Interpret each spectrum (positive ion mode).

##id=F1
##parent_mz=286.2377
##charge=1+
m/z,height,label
57.071,87,C4H9+
58.066,186,C3H8N+
62.061,76,C2H8NO+
71.086,118,C5H11+
73.975,52,
104.071,999,C4H10NO2+
132.112,50,
184.121,54,
268.301,52,
Call: Composition C16H32NO3+; not identified further. (p = 1.00). Retention 10.4 min.

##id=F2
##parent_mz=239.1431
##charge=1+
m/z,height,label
57.071,37,
69.071,14,
81.070,22,
89.060,94,
95.050,18,
95.086,21,
105.034,999,C7H5O+
109.102,19,
133.065,19,
133.086,25,
161.096,178,C11H13O+ (loss of C6H6)
165.127,17,
183.081,117,C13H11O+ (loss of C4H8)
239.143,229,C17H19O+ precursor
Call: Composition C17H19O+; not identified further. Likely class: Benzene and substituted derivatives. (p = 1.00). Retention 10.4 min.

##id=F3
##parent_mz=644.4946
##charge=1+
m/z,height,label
57.071,271,C4H9+
69.070,33,
71.086,248,C5H11+
73.065,70,C4H9O+
74.097,255,
85.102,179,C6H13+
87.045,78,C4H7O2+
89.060,999,C4H9O2+
99.117,28,
111.117,24,
117.091,56,C6H13O2+
133.086,342,C6H13O3+
177.112,87,C8H17O4+
303.345,31,
Call: Composition C32H70NO11+; not identified further. Likely class: Organooxygen compounds. (p = 1.00). Retention 10.4 min.

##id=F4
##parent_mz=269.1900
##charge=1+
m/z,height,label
57.071,79,C4H9+
67.055,59,C5H7+
69.071,127,C5H9+
81.070,86,C6H9+
83.086,112,C6H11+
95.086,384,C7H11+
97.102,71,C7H13+
107.086,58,C8H11+
121.101,74,C9H13+
135.117,73,C10H15+
175.112,156,C12H15O+ (loss of C7H10)
213.127,73,C15H17O+ (loss of C4H8)
227.143,89,C16H19O+ (loss of C3H6)
269.190,999,C19H25O+ precursor
Call: Composition C19H25O+; not identified further. (p = 1.00). Retention 10.5 min.

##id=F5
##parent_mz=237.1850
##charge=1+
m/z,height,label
55.055,62,C4H7+
57.071,120,C4H9+
67.055,56,C5H7+
69.071,153,C5H9+
71.086,55,C5H11+
81.070,88,C6H9+
83.086,73,C6H11+
85.102,82,C6H13+
95.086,75,C7H11+
113.096,57,C7H13O+
121.102,71,C9H13+
167.107,56,C10H15O2+ (loss of C5H10)
181.122,422,C11H17O2+ (loss of C4H8)
237.185,999,C15H25O2+ precursor
Call: C15H25O2+; most likely C15H24O2 as [M+H]+. No structure assigned. (p = 0.81). Retention 10.6 min.

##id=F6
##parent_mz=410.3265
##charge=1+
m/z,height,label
57.071,102,C4H9+
70.066,15,
73.006,10,
74.097,999,C4H12N+
116.071,22,
219.077,42,
221.154,204,C14H21O2+
228.823,12,
251.268,11,
Call: Composition C24H44NO4+; not identified further. (p = 0.99). Retention 10.6 min.

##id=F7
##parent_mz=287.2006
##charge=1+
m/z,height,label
69.070,140,C5H9+
81.070,141,C6H9+
95.086,189,C7H11+
107.086,135,C8H11+
121.101,145,C9H13+
123.081,244,C8H11O+
135.080,154,C9H11O+
145.101,176,C11H13+
157.101,135,C12H13+
163.112,149,C11H15O+
181.122,127,C11H17O2+
191.143,579,C13H19O+ (loss of C6H8O)
218.200,190,
287.201,999,C19H27O2+ precursor
Call: Composition C19H27O2+; not identified further. Possibly formed in the source. (p = 1.00). Retention 10.6 min.

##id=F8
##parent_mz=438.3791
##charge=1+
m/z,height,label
57.071,48,C4H9+
71.086,36,
74.097,66,
85.102,19,
89.060,999,
107.071,20,
130.087,14,
133.086,517,
151.097,45,C6H15O4+
177.112,59,
195.122,29,
239.149,210,C10H23O6+
Call: C23H52NO6+; most likely C23H48O6 as [M+NH4]+. No structure assigned. Likely class: Organooxygen compounds. (p = 0.94). Retention 10.6 min.
Chance of each structure for C23H48O6 [M+NH4]+: 2-[2-[2-[2-(2-tridecoxyethoxy)ethoxy]ethoxy]ethoxy]ethanol, CCCCCCCCCCCCCOCCOCCOCCOCCOCCO: 19% | CCCCCCCCCCCC(C)OCCOCCOCCOCCOCCO (in silico): 13% | none of these: 68%

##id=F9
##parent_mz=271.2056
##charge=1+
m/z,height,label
81.070,54,C6H9+
95.086,50,C7H11+
97.101,59,C7H13+
107.086,49,C8H11+
109.102,54,C8H13+
133.101,44,C10H13+
159.116,51,C12H15+
163.111,44,C11H15O+
175.112,215,C12H15O+ (loss of C7H12)
187.111,59,
189.127,132,C13H17O+ (loss of C6H10)
201.127,81,C14H17O+ (loss of C5H10)
253.195,52,C19H25+ (loss of H2O)
271.206,999,C19H27O+ precursor
Call: Composition C19H27O+; not identified further. (p = 1.00). Retention 10.6 min.

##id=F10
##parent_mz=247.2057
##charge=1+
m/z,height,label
69.071,172,C5H9+
95.086,123,C7H11+
119.086,126,C9H11+
121.101,215,C9H13+
123.081,285,C8H11O+
133.101,130,C10H13+
149.133,128,C11H17+ (loss of C6H10O)
159.117,148,C12H15+ (loss of C5H12O)
161.133,164,C12H17+ (loss of C5H10O)
163.112,270,C11H15O+ (loss of C6H12)
173.133,186,C13H17+ (loss of C4H10O)
189.164,156,C14H21+ (loss of C3H6O)
229.195,412,C17H25+ (loss of H2O)
247.206,999,C17H27O+ precursor
Call: Composition C17H27O+; not identified further. Likely class: Prenol lipids. (p = 1.00). Retention 10.7 min.
Chance of each structure for C17H26O [M+H]+: Acetylcedrene, CC(=O)C1=C(C)C2CC3(C1)C(C)CCC3C2(C)C: 9% | C=C1CCC23CC1C(C)(C)C2C(C(C)=O)CC3C: 4% | none of these: 87%

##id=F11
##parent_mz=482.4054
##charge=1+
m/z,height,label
57.071,246,C4H9+
69.070,31,
71.086,194,C5H11+
73.065,41,C4H9O+
74.097,246,
83.086,24,
85.102,120,C6H13+
87.044,29,
89.060,999,
130.086,21,
133.086,421,
177.112,112,
217.999,49,
283.176,66,C12H27O7+
Call: Composition C25H56NO7+; not identified further. Likely class: Organooxygen compounds. (p = 0.95). Retention 10.7 min.

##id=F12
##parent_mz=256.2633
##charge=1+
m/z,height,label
57.071,94,C4H9+
64.064,10,
69.071,22,C5H9+
71.086,44,C5H11+
74.061,50,C3H8NO+
83.086,18,C6H11+
85.102,17,C6H13+
88.076,197,C4H10NO+
97.102,10,C7H13+
100.076,12,C5H10NO+
102.092,113,C5H12NO+
116.107,36,C6H14NO+
130.123,14,C7H16NO+
256.263,999,C16H34NO+ precursor
Call: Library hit: Palmitamide; C16H33NO; [M+H]+; CCCCCCCCCCCCCCCC(N)=O. Chain, branch and double-bond positions are not determined. Compound class: Lipids and lipid-like molecules / Fatty Acyls. Retention 10.8 min.

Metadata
Source given for the study: environmental samples
MS platform: Q Exactive HF
Preparation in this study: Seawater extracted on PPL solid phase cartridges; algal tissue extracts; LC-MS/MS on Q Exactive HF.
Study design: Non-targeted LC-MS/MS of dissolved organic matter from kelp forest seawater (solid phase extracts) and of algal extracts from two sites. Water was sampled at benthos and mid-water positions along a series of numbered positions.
Setting: kelp forest site 2
Extract: PPL solid phase extraction
Material: seawater dissolved organic matter
Water position: Mid_water
Study: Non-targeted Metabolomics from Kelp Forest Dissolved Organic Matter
